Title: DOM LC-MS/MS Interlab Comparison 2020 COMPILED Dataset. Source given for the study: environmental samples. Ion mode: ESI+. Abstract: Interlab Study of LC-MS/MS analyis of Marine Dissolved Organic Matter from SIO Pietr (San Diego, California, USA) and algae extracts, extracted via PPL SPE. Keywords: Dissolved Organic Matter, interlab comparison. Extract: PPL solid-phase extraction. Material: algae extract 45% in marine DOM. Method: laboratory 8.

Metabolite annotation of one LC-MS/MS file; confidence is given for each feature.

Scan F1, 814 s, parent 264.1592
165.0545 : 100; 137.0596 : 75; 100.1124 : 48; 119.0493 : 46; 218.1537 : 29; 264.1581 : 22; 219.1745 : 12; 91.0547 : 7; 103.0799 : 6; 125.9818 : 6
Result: C15H22NO3+; most likely C15H21NO3 as [M+H]+. No structure assigned. Likely class: Carboxylic acids and derivatives. Estimated probability 0.99.
Fragment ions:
  264.1581 C15H22NO3+ (precursor)
  218.1537 C14H20NO+ (CH2O2 lost)
  165.0545 C9H9O3+ (C6H13N lost)
  137.0596 C8H9O2+
  119.0493 C8H7O+
  100.1124 C6H14N+
  91.0547 C7H7+
Ranked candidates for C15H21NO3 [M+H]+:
  2-(cyclohexylamino)-2-(4-hydroxyphenyl)propanoic acid, CC(NC1CCCCC1)(C(=O)O)c1ccc(O)cc1: 21%
  none of these: 79%

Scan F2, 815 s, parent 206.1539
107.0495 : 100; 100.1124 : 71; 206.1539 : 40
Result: C13H20NO+; most likely C13H19NO as [M+H]+. No structure assigned. Likely class: Phenols. Estimated probability 0.98.
Fragment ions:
  206.1539 C13H20NO+ (precursor)
  107.0495 C7H7O+ (C6H13N lost)
  100.1124 C6H14N+
Ranked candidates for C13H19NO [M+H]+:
  2-[(cyclohexylamino)methyl]phenol, Oc1ccccc1CNC1CCCCC1: 46%
  none of these: 54%

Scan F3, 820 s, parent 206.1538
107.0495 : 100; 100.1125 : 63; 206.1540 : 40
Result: C13H20NO+; most likely C13H19NO as [M+H]+. No structure assigned. Likely class: Phenols. Estimated probability 0.98.
Fragment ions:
  206.1540 C13H20NO+ (precursor)
  107.0495 C7H7O+ (C6H13N lost)
  100.1125 C6H14N+
Ranked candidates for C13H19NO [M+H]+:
  2-[(cyclohexylamino)methyl]phenol, Oc1ccccc1CNC1CCCCC1: 46%
  none of these: 54%

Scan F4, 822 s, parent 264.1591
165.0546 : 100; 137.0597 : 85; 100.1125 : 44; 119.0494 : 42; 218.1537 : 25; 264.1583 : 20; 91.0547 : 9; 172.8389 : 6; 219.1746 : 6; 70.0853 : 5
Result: C15H22NO3+; most likely C15H21NO3 as [M+H]+. No structure assigned. Likely class: Carboxylic acids and derivatives. Estimated probability 0.98.
Fragment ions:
  264.1583 C15H22NO3+ (precursor)
  218.1537 C14H20NO+ (CH2O2 lost)
  165.0546 C9H9O3+ (C6H13N lost)
  137.0597 C8H9O2+
  119.0494 C8H7O+
  100.1125 C6H14N+
  91.0547 C7H7+
Ranked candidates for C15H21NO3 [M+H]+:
  2-(cyclohexylamino)-2-(4-hydroxyphenyl)propanoic acid, CC(NC1CCCCC1)(C(=O)O)c1ccc(O)cc1: 21%
  none of these: 79%

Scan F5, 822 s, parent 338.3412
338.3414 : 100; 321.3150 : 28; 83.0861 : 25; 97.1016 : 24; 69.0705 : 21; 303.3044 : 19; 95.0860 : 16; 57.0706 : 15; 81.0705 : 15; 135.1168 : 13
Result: Composition C22H44NO+; not identified further. Likely class: Fatty Acyls. Estimated probability 1.00.
Fragment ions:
  338.3414 C22H44NO+ (precursor)
  321.3150 C22H41O+ (NH3 lost)
  303.3044 C22H39+ (H2O + NH3 lost)
  135.1168 C10H15+
  97.1016 C7H13+
  95.0860 C7H11+
  83.0861 C6H11+
  81.0705 C6H9+
  69.0705 C5H9+
  57.0706 C4H9+

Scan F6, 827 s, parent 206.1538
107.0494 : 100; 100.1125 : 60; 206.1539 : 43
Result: C13H20NO+; most likely C13H19NO as [M+H]+. No structure assigned. Likely class: Phenols. Estimated probability 0.98.
Fragment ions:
  206.1539 C13H20NO+ (precursor)
  107.0494 C7H7O+ (C6H13N lost)
  100.1125 C6H14N+
Ranked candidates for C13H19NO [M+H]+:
  2-[(cyclohexylamino)methyl]phenol, Oc1ccccc1CNC1CCCCC1: 46%
  none of these: 54%

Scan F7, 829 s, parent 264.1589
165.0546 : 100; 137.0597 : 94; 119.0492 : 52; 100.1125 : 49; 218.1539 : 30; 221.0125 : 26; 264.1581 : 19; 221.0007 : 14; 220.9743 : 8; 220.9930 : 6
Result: C15H22NO3+; most likely C15H21NO3 as [M+H]+. No structure assigned. Likely class: Carboxylic acids and derivatives. Estimated probability 0.97.
Fragment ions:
  264.1581 C15H22NO3+ (precursor)
  218.1539 C14H20NO+ (CH2O2 lost)
  165.0546 C9H9O3+ (C6H13N lost)
  137.0597 C8H9O2+
  119.0492 C8H7O+
  100.1125 C6H14N+
Ranked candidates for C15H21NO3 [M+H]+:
  2-(cyclohexylamino)-2-(4-hydroxyphenyl)propanoic acid, CC(NC1CCCCC1)(C(=O)O)c1ccc(O)cc1: 21%
  none of these: 79%

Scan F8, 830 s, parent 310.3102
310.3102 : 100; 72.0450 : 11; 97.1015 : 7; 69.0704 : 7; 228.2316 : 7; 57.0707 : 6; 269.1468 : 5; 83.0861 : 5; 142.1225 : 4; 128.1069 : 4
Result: Composition C20H40NO+; not identified further. Estimated probability 0.96.
Fragment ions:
  310.3102 C20H40NO+ (precursor)
  228.2316 C14H30NO+ (C6H10 lost)
  142.1225 C8H16NO+
  128.1069 C7H14NO+
  97.1015 C7H13+
  83.0861 C6H11+
  72.0450 C3H6NO+
  69.0704 C5H9+
  57.0707 C4H9+

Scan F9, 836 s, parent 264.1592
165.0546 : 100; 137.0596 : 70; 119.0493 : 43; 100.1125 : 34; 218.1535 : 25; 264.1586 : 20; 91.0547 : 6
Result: C15H22NO3+; most likely C15H21NO3 as [M+H]+. No structure assigned. Likely class: Carboxylic acids and derivatives. Estimated probability 0.99.
Fragment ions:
  264.1586 C15H22NO3+ (precursor)
  218.1535 C14H20NO+ (CH2O2 lost)
  165.0546 C9H9O3+ (C6H13N lost)
  137.0596 C8H9O2+
  119.0493 C8H7O+
  100.1125 C6H14N+
  91.0547 C7H7+
Ranked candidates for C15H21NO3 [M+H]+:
  2-(cyclohexylamino)-2-(4-hydroxyphenyl)propanoic acid, CC(NC1CCCCC1)(C(=O)O)c1ccc(O)cc1: 21%
  none of these: 79%

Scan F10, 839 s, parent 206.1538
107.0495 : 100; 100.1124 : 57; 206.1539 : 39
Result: Composition C13H20NO+; not identified further. Likely class: Phenols. Estimated probability 1.00.
Fragment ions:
  206.1539 C13H20NO+ (precursor)
  107.0495 C7H7O+ (C6H13N lost)
  100.1124 C6H14N+

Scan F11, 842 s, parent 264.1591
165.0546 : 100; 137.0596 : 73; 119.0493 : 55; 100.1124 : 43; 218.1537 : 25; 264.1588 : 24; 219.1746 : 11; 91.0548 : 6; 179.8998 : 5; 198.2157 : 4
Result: C15H22NO3+; most likely C15H21NO3 as [M+H]+. No structure assigned. Likely class: Carboxylic acids and derivatives. Estimated probability 0.99.
Fragment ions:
  264.1588 C15H22NO3+ (precursor)
  218.1537 C14H20NO+ (CH2O2 lost)
  165.0546 C9H9O3+ (C6H13N lost)
  137.0596 C8H9O2+
  119.0493 C8H7O+
  100.1124 C6H14N+
  91.0548 C7H7+
Ranked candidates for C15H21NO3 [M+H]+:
  2-(cyclohexylamino)-2-(4-hydroxyphenyl)propanoic acid, CC(NC1CCCCC1)(C(=O)O)c1ccc(O)cc1: 21%
  none of these: 79%

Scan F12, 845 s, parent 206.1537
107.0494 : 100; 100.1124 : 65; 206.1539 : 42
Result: C13H20NO+; most likely C13H19NO as [M+H]+. No structure assigned. Likely class: Phenols. Estimated probability 0.98.
Fragment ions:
  206.1539 C13H20NO+ (precursor)
  107.0494 C7H7O+ (C6H13N lost)
  100.1124 C6H14N+
Ranked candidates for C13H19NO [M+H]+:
  2-[(cyclohexylamino)methyl]phenol, Oc1ccccc1CNC1CCCCC1: 46%
  none of these: 54%

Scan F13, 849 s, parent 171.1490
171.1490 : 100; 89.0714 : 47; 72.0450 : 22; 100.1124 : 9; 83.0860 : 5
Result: C9H19N2O+; most likely C9H18N2O as [M+H]+. No structure assigned. Estimated probability 0.92.
Fragment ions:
  171.1490 C9H19N2O+ (precursor)
  100.1124 C6H14N+ (C3H5NO lost)
  89.0714 C3H9N2O+ (C6H10 lost)
  83.0860 C6H11+ (C3H8N2O lost)
  72.0450 C3H6NO+ (C6H13N lost)

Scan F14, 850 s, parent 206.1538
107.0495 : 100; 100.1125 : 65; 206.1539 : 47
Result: C13H20NO+; most likely C13H19NO as [M+H]+. No structure assigned. Likely class: Phenols. Estimated probability 0.98.
Fragment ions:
  206.1539 C13H20NO+ (precursor)
  107.0495 C7H7O+ (C6H13N lost)
  100.1125 C6H14N+
Ranked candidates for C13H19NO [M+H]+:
  2-[(cyclohexylamino)methyl]phenol, Oc1ccccc1CNC1CCCCC1: 46%
  none of these: 54%

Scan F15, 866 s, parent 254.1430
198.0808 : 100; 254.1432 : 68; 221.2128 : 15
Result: Irgarol, CSc1nc(NC2CC2)nc(NC(C)(C)C)n1; C11H19N5S, [M+H]+. No standard was run. Estimated probability 0.91.
Fragment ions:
  254.1432 C11H20N5S+ (precursor)
  198.0808 C7H12N5S+ from *Nc1nc(NC2CC2)nc(SC)n1
Ranked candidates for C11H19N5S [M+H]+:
  Irgarol, CSc1nc(NC2CC2)nc(NC(C)(C)C)n1: 91%
  none of these: 9%

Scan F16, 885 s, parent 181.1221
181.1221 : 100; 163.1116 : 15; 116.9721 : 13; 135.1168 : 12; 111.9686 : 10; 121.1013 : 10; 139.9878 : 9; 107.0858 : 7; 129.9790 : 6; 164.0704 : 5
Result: Composition C11H17O2+; not identified further. Estimated probability 1.00.
Fragment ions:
  181.1221 C11H17O2+ (precursor)
  163.1116 C11H15O+ (H2O lost)
  135.1168 C10H15+ (CH2O2 lost)
  121.1013 C9H13+ (C2H4O2 lost)
  107.0858 C8H11+ (C3H6O2 lost)
Ranked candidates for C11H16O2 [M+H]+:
  Dihydroactinidiolide, CC1(C)CCCC2(C)OC(=O)C=C12: 34%
  none of these: 66%

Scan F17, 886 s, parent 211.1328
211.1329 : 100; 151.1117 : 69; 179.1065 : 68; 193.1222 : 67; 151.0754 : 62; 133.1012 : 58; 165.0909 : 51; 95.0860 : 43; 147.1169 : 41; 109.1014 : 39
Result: Composition C12H19O3+; not identified further. Estimated probability 1.00.
Fragment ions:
  211.1329 C12H19O3+ (precursor)
  193.1222 C12H17O2+ (H2O lost)
  179.1065 C11H15O2+ (CH4O lost)
  165.0909 C10H13O2+ (C2H6O lost)
  151.1117 C10H15O+ (C2H4O2 lost)
  151.0754 C9H11O2+ (C3H8O lost)
  147.1169 C11H15+ (CH2O2 + H2O lost)
  133.1012 C10H13+ (C2H6O3 lost)
  109.1014 C8H13+
  95.0860 C7H11+

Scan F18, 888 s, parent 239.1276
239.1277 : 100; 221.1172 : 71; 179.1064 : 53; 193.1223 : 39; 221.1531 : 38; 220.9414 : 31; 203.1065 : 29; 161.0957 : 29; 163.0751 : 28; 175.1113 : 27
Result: Composition C13H19O4+; not identified further. Estimated probability 1.00.
Fragment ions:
  239.1277 C13H19O4+ (precursor)
  221.1172 C13H17O3+ (H2O lost)
  203.1065 C13H15O2+ (2 H2O lost)
  193.1223 C12H17O2+ (CH2O2 lost)
  179.1064 C11H15O2+ (C2H4O2 lost)
  175.1113 C12H15O+ (CH2O2 + H2O lost)
  163.0751 C10H11O2+ (C3H8O2 lost)
  161.0957 C11H13O+ (C2H6O3 lost)

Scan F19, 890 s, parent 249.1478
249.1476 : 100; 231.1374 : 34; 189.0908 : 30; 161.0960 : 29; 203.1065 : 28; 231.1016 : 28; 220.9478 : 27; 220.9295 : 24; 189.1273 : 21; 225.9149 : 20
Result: Composition C15H21O3+; not identified further. Estimated probability 0.99.
Fragment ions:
  249.1476 C15H21O3+ (precursor)
  231.1374 C15H19O2+ (H2O lost)
  203.1065 C13H15O2+ (C2H6O lost)
  189.1273 C13H17O+ (C2H4O2 lost)
  189.0908 C12H13O2+ (C3H8O lost)
  161.0960 C11H13O+ (C4H8O2 lost)

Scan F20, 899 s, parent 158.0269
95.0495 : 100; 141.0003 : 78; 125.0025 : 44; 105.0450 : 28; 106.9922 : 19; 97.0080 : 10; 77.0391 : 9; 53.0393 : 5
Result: Composition C6H8NO2S+; not identified further. Likely class: Benzene and substituted derivatives. Estimated probability 1.00.
Fragment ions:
  141.0003 C6H5O2S+ (NH3 lost)
  95.0495 C6H7O+ (HNOS lost)
  77.0391 C6H5+ (H3NO2S lost)
  53.0393 C4H5+
